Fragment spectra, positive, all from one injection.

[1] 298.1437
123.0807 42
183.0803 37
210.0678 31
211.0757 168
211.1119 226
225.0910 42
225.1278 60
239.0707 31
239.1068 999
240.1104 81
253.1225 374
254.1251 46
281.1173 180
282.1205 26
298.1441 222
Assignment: The ion is C18H20NO3+. Observed at 212 s.
Assigned peaks: m/z 123.0807 C8H11O+; m/z 211.0757 C14H11O2+; m/z 211.1119 C15H15O+; m/z 225.0910 C15H13O2+; m/z 225.1278 C16H17O+; m/z 239.1068 C16H15O2+; m/z 253.1225 C17H17O2+; m/z 281.1173 C18H17O3+; m/z 298.1441 C18H20NO3+ precursor

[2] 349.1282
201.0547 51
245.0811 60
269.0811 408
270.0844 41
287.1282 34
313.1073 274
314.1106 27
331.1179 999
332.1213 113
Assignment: Ion C18H21O7+, likely [M+H]+ of C18H20O7; structure open. Observed at 183 s.
Assigned peaks: m/z 201.0547 C12H9O3+; m/z 245.0811 C14H13O4+; m/z 269.0811 C16H13O4+; m/z 313.1073 C18H17O5+; m/z 331.1179 C18H19O6+
Structure candidates for C18H20O7 [M+H]+, most likely first: 15-O-desmethyl-(5Z)-7-oxozeaenol, CC1CC=CC(=O)C(O)C(O)CC=Cc2cc(O)cc(O)c2C(=O)O1 (0.14); other (0.86)

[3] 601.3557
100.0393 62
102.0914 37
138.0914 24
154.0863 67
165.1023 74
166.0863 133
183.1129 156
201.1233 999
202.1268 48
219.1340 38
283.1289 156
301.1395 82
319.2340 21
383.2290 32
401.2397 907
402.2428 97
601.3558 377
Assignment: C27H48N6O9, seen as [M+H]+. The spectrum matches deferrioxamine E, O=C1CCC(=O)N(O)CCCCCNC(=O)CCC(=O)N(O)CCCCCNC(=O)CCC(=O)N(O)CCCCCN1 (MSI level 2). Observed at 179 s.
Assigned peaks: m/z 100.0393 C4H6NO2+; m/z 102.0914 C5H12NO+; m/z 138.0914 C8H12NO+; m/z 154.0863 C8H12NO2+; m/z 165.1023 C9H13N2O+; m/z 166.0863 C9H12NO2+; m/z 183.1129 C9H15N2O2+; m/z 201.1233 C9H17N2O3+; m/z 219.1340 C9H19N2O4+; m/z 319.2340 C14H31N4O4+; m/z 401.2397 C18H33N4O6+; m/z 601.3558 C27H49N6O9+ precursor

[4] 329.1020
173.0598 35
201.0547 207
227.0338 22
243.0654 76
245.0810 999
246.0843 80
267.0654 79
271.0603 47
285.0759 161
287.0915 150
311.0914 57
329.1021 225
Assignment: Ion C18H17O6+, likely [M+H]+ of C18H16O6; structure open. Observed at 219 s.
Assigned peaks: m/z 201.0547 C12H9O3+; m/z 243.0654 C14H11O4+; m/z 245.0810 C14H13O4+; m/z 267.0654 C16H11O4+; m/z 271.0603 C15H11O5+; m/z 285.0759 C16H13O5+; m/z 287.0915 C16H15O5+; m/z 311.0914 C18H15O5+; m/z 329.1021 C18H17O6+ precursor
Structure candidates for C18H16O6 [M+H]+, most likely first: CC(O)Cc1cc(=O)c2c(Cc3cc(O)cc(=O)o3)cccc2o1 (in silico) (0.19); other (0.81)

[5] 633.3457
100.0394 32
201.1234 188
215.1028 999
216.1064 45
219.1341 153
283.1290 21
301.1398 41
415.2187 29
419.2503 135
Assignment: Ion C27H49N6O11+, likely [M+H]+ of C27H48N6O11; structure open. Class: Fatty Acyls. Observed at 201 s.
Assigned peaks: m/z 201.1234 C9H17N2O3+; m/z 419.2503 C18H35N4O7+
Structure candidates for C27H48N6O11 [M+H]+, most likely first: O=C(O)CCC(=O)NCCCCCN(O)C(=O)CCC(=O)NCCCCCN(O)C(=O)CCC(=O)NCCCCC[N+](=O)[O-] (in silico) (0.14); CC(=O)N(O)CCCNC(=O)CCC(=O)N(O)CCCCCNC(=O)CCC(=O)N(O)CCCCCNC(=O)CCC(=O)O (in silico) (0.03); other (0.83)

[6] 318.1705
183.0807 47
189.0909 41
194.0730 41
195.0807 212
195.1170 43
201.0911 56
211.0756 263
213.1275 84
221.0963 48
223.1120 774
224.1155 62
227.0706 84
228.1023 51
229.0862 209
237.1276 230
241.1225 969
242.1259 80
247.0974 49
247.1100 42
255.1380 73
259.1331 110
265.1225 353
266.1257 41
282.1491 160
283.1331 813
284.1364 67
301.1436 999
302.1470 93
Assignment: Ion formula probably C18H24NO4+. Observed at 224 s.
Assigned peaks: m/z 183.0807 C13H11O+; m/z 189.0909 C12H13O2+; m/z 195.1170 C15H15+; m/z 201.0911 C13H13O2+; m/z 213.1275 C15H17O+; m/z 221.0963 C16H13O+; m/z 223.1120 C16H15O+; m/z 228.1023 C14H14NO2+; m/z 229.0862 C14H13O3+; m/z 237.1276 C17H17O+; m/z 241.1225 C16H17O2+; m/z 247.0974 C14H15O4+; m/z 255.1380 C17H19O2+; m/z 259.1331 C16H19O3+; m/z 265.1225 C18H17O2+; m/z 282.1491 C18H20NO2+; m/z 283.1331 C18H19O3+; m/z 301.1436 C18H21O4+

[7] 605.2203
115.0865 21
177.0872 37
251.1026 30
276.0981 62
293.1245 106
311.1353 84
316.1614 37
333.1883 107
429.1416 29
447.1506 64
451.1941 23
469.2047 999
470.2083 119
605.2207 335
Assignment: Putatively Mirubactin (C26H32N6O11, [M+H]+): N=C(N)NCCCC(NC(=O)c1cccc(O)c1O)C(=O)NC(CCCN(C=O)OC(=O)c1cccc(O)c1O)C(=O)O. Belongs to Carboxylic acids and derivatives. Observed at 169 s.
Assigned peaks: m/z 115.0865 C5H11N2O+; m/z 177.0872 C6H13N2O4+; m/z 276.0981 C13H14N3O4+; m/z 333.1883 C12H25N6O5+; m/z 429.1416 C20H21N4O7+; m/z 447.1506 C20H23N4O8+; m/z 605.2207 C26H33N6O11+ precursor

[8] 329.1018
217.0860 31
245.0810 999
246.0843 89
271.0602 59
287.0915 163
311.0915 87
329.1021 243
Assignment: Ion C18H17O6+, likely [M+H]+ of C18H16O6; structure open. Observed at 246 s.
Assigned peaks: m/z 245.0810 C14H13O4+; m/z 271.0602 C15H11O5+; m/z 287.0915 C16H15O5+; m/z 311.0915 C18H15O5+; m/z 329.1021 C18H17O6+ precursor

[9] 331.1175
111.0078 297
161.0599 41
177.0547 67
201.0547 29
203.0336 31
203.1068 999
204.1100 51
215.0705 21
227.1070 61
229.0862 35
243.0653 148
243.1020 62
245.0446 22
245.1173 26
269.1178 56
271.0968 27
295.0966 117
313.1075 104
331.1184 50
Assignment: Ion C18H19O6+, likely [M+H]+ of C18H18O6; structure open. Observed at 227 s.
Assigned peaks: m/z 111.0078 C5H3O3+; m/z 161.0599 C10H9O2+; m/z 177.0547 C10H9O3+; m/z 203.1068 C13H15O2+; m/z 227.1070 C15H15O2+; m/z 243.0653 C14H11O4+; m/z 243.1020 C15H15O3+; m/z 269.1178 C17H17O3+; m/z 295.0966 C18H15O4+; m/z 313.1075 C18H17O5+; m/z 331.1184 C18H19O6+ precursor
Structure candidates for C18H18O6 [M+H]+, most likely first: CCCC1(O)CC(=O)c2c(Cc3cc(O)cc(=O)o3)cccc2O1 (0.31); Phaeochromycin B, CCCc1cc(O)c2c(c1-c1cc(O)cc(=O)o1)CC(O)CC2=O (0.19); other (0.50)

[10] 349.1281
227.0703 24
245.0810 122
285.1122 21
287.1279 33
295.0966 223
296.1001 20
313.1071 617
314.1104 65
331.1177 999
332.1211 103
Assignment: Ion C18H21O7+, likely [M+H]+ of C18H20O7; structure open. Observed at 207 s.
Assigned peaks: m/z 245.0810 C14H13O4+; m/z 295.0966 C18H15O4+; m/z 313.1071 C18H17O5+; m/z 331.1177 C18H19O6+
Structure candidates for C18H20O7 [M+H]+, most likely first: 15-O-desmethyl-(5Z)-7-oxozeaenol, CC1CC=CC(=O)C(O)C(O)CC=Cc2cc(O)cc(O)c2C(=O)O1 (0.19); other (0.81)

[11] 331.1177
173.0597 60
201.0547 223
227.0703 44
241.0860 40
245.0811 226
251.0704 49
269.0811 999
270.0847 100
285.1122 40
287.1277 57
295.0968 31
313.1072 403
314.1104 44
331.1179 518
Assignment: The ion is C18H19O6+. Observed at 183 s.
Assigned peaks: m/z 173.0597 C11H9O2+; m/z 201.0547 C12H9O3+; m/z 227.0703 C14H11O3+; m/z 241.0860 C15H13O3+; m/z 245.0811 C14H13O4+; m/z 251.0704 C16H11O3+; m/z 269.0811 C16H13O4+; m/z 287.1277 C17H19O4+; m/z 313.1072 C18H17O5+; m/z 331.1179 C18H19O6+ precursor

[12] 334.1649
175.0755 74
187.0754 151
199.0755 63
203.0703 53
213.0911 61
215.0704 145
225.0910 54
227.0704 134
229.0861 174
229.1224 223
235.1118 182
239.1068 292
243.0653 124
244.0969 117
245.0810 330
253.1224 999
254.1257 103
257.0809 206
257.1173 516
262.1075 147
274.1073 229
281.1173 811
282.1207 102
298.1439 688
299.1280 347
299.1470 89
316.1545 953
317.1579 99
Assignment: The ion is C18H24NO5+. Observed at 239 s.
Assigned peaks: m/z 175.0755 C11H11O2+; m/z 187.0754 C12H11O2+; m/z 199.0755 C13H11O2+; m/z 203.0703 C12H11O3+; m/z 213.0911 C14H13O2+; m/z 215.0704 C13H11O3+; m/z 225.0910 C15H13O2+; m/z 229.0861 C14H13O3+; m/z 229.1224 C15H17O2+; m/z 235.1118 C17H15O+; m/z 239.1068 C16H15O2+; m/z 244.0969 C14H14NO3+; m/z 245.0810 C14H13O4+; m/z 253.1224 C17H17O2+; m/z 257.0809 C15H13O4+; m/z 257.1173 C16H17O3+; m/z 262.1075 C14H16NO4+; m/z 274.1073 C15H16NO4+; m/z 281.1173 C18H17O3+; m/z 298.1439 C18H20NO3+; m/z 299.1280 C18H19O4+; m/z 316.1545 C18H22NO4+

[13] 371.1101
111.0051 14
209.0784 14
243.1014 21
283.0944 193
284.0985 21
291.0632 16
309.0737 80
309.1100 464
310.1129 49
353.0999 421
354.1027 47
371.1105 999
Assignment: Ion C18H20NaO7+, likely [M+Na]+ of C18H20O7; structure open. Observed at 184 s.
Assigned peaks: m/z 243.1014 C15H15O3+; m/z 283.0944 C15H16NaO4+; m/z 309.0737 C16H14NaO5+; m/z 309.1100 C17H18NaO4+; m/z 353.0999 C18H18NaO6+; m/z 371.1105 C18H20NaO7+ precursor

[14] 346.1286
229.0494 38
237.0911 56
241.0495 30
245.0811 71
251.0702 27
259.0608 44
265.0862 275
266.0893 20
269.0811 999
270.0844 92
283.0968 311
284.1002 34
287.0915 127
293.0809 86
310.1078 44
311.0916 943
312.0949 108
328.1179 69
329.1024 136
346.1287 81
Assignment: The ion is C18H20NO6+. Observed at 242 s.
Assigned peaks: m/z 237.0911 C16H13O2+; m/z 245.0811 C14H13O4+; m/z 259.0608 C14H11O5+; m/z 265.0862 C17H13O3+; m/z 269.0811 C16H13O4+; m/z 283.0968 C17H15O4+; m/z 287.0915 C16H15O5+; m/z 293.0809 C18H13O4+; m/z 310.1078 C18H16NO4+; m/z 311.0916 C18H15O5+; m/z 328.1179 C18H18NO5+; m/z 329.1024 C18H17O6+; m/z 346.1287 C18H20NO6+ precursor

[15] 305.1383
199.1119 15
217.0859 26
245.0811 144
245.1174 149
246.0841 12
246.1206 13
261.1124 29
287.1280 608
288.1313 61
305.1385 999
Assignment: Ion C17H21O5+, likely [M+H]+ of C17H20O5; structure open. Observed at 222 s.
Assigned peaks: m/z 217.0859 C13H13O3+; m/z 245.0811 C14H13O4+; m/z 245.1174 C15H17O3+; m/z 261.1124 C15H17O4+; m/z 287.1280 C17H19O4+; m/z 305.1385 C17H21O5+ precursor

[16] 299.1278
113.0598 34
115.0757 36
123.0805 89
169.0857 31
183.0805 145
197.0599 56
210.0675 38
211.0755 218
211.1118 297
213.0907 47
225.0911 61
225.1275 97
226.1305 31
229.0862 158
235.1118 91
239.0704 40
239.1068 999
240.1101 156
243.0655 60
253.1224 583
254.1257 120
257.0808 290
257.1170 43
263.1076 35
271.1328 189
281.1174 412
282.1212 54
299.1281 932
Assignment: The ion is C18H19O4+. Possibly an in-source product of scan 12. Observed at 239 s.
Assigned peaks: m/z 123.0805 C8H11O+; m/z 183.0805 C13H11O+; m/z 197.0599 C13H9O2+; m/z 211.0755 C14H11O2+; m/z 211.1118 C15H15O+; m/z 213.0907 C14H13O2+; m/z 225.0911 C15H13O2+; m/z 225.1275 C16H17O+; m/z 229.0862 C14H13O3+; m/z 235.1118 C17H15O+; m/z 239.1068 C16H15O2+; m/z 243.0655 C14H11O4+; m/z 253.1224 C17H17O2+; m/z 257.0808 C15H13O4+; m/z 257.1170 C16H17O3+; m/z 271.1328 C17H19O3+; m/z 281.1174 C18H17O3+; m/z 299.1281 C18H19O4+ precursor

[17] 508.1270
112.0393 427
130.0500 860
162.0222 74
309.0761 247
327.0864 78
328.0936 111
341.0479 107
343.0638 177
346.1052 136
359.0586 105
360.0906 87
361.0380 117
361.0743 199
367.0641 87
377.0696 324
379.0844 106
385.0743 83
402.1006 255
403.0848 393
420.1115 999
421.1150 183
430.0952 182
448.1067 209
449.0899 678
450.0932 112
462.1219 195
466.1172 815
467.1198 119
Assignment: Ion C23H26NO10S+, likely [M+H]+ of C23H25NO10S; structure open. Observed at 246 s.
Assigned peaks: m/z 112.0393 C5H6NO2+; m/z 130.0500 C5H8NO3+; m/z 162.0222 C5H8NO3S+; m/z 309.0761 C18H13O5+; m/z 327.0864 C18H15O6+; m/z 328.0936 C18H16O6+•; m/z 341.0479 C18H13O5S+; m/z 343.0638 C18H15O5S+; m/z 346.1052 C18H18O7+•; m/z 359.0586 C18H15O6S+; m/z 361.0380 C17H13O7S+; m/z 361.0743 C18H17O6S+; m/z 377.0696 C18H17O7S+; m/z 379.0844 C18H19O7S+; m/z 385.0743 C20H17O6S+; m/z 402.1006 C20H20NO6S+; m/z 403.0848 C20H19O7S+; m/z 420.1115 C20H22NO7S+; m/z 430.0952 C21H20NO7S+; m/z 448.1067 C21H22NO8S+; m/z 449.0899 C21H21O9S+; m/z 462.1219 C22H24NO8S+; m/z 466.1172 C21H24NO9S+

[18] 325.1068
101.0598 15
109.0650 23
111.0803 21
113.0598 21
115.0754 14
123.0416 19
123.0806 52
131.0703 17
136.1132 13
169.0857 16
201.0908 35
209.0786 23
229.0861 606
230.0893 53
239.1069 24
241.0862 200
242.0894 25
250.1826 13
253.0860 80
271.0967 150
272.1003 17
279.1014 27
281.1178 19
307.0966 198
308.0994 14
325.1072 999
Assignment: The ion is C19H17O5+. Observed at 240 s.
Assigned peaks: m/z 123.0806 C8H11O+; m/z 201.0908 C13H13O2+; m/z 229.0861 C14H13O3+; m/z 239.1069 C16H15O2+; m/z 241.0862 C15H13O3+; m/z 253.0860 C16H13O3+; m/z 271.0967 C16H15O4+; m/z 279.1014 C18H15O3+; m/z 307.0966 C19H15O4+; m/z 325.1072 C19H17O5+ precursor

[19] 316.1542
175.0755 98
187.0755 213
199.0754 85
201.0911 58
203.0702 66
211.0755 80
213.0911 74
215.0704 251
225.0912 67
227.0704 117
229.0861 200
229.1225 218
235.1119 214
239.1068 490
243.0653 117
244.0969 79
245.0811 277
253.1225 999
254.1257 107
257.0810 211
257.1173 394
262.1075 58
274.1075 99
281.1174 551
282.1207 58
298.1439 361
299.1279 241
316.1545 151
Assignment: The ion is C18H22NO4+. Observed at 239 s.
Assigned peaks: m/z 175.0755 C11H11O2+; m/z 187.0755 C12H11O2+; m/z 199.0754 C13H11O2+; m/z 201.0911 C13H13O2+; m/z 203.0702 C12H11O3+; m/z 211.0755 C14H11O2+; m/z 213.0911 C14H13O2+; m/z 215.0704 C13H11O3+; m/z 225.0912 C15H13O2+; m/z 227.0704 C14H11O3+; m/z 229.0861 C14H13O3+; m/z 229.1225 C15H17O2+; m/z 235.1119 C17H15O+; m/z 239.1068 C16H15O2+; m/z 243.0653 C14H11O4+; m/z 244.0969 C14H14NO3+; m/z 245.0811 C14H13O4+; m/z 253.1225 C17H17O2+; m/z 257.0810 C15H13O4+; m/z 257.1173 C16H17O3+; m/z 262.1075 C14H16NO4+; m/z 274.1075 C15H16NO4+; m/z 281.1174 C18H17O3+; m/z 298.1439 C18H20NO3+; m/z 299.1279 C18H19O4+; m/z 316.1545 C18H22NO4+ precursor

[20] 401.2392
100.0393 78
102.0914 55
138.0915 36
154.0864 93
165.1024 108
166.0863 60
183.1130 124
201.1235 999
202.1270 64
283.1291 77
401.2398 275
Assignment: Neutral formula C18H32N4O6 ([M+H]+); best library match Bisucaberin, SMILES C1(=O)CCC(=O)N(O)CCCCCNC(=O)CCC(=O)N(O)CCCCCN1. Stereochemistry is not determined. Observed at 175 s.
Assigned peaks: m/z 100.0393 C4H6NO2+; m/z 138.0915 C8H12NO+; m/z 154.0864 C8H12NO2+; m/z 165.1024 C9H13N2O+; m/z 166.0863 C9H12NO2+; m/z 183.1130 C9H15N2O2+; m/z 201.1235 C9H17N2O3+; m/z 283.1291 C13H19N2O5+; m/z 401.2398 C18H33N4O6+ precursor

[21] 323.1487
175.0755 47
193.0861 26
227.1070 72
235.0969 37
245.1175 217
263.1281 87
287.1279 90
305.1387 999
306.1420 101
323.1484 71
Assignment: Ion formula probably C17H23O6+. Observed at 182 s.
Assigned peaks: m/z 175.0755 C11H11O2+; m/z 227.1070 C15H15O2+; m/z 245.1175 C15H17O3+; m/z 263.1281 C15H19O4+; m/z 287.1279 C17H19O4+; m/z 305.1387 C17H21O5+; m/z 323.1484 C17H23O6+ precursor

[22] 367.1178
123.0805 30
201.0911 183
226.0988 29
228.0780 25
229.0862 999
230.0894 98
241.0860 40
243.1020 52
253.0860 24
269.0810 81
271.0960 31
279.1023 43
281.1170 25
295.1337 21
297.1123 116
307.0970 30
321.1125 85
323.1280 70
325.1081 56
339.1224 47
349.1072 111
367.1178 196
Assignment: The ion is C21H19O6+. Observed at 252 s.
Assigned peaks: m/z 201.0911 C13H13O2+; m/z 229.0862 C14H13O3+; m/z 241.0860 C15H13O3+; m/z 243.1020 C15H15O3+; m/z 269.0810 C16H13O4+; m/z 279.1023 C18H15O3+; m/z 297.1123 C18H17O4+; m/z 321.1125 C20H17O4+; m/z 323.1280 C20H19O4+; m/z 325.1081 C19H17O5+; m/z 339.1224 C20H19O5+; m/z 349.1072 C21H17O5+; m/z 367.1178 C21H19O6+ precursor

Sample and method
Sample origin: Streptomyces sp.
Mass spectrometer: Q Exactive
This injection: extract: methanol; method: C18 reversed phase, positive mode DDA, Q Exactive; time: 14 days; material: culture extract; medium: ISP-2 agar
Study: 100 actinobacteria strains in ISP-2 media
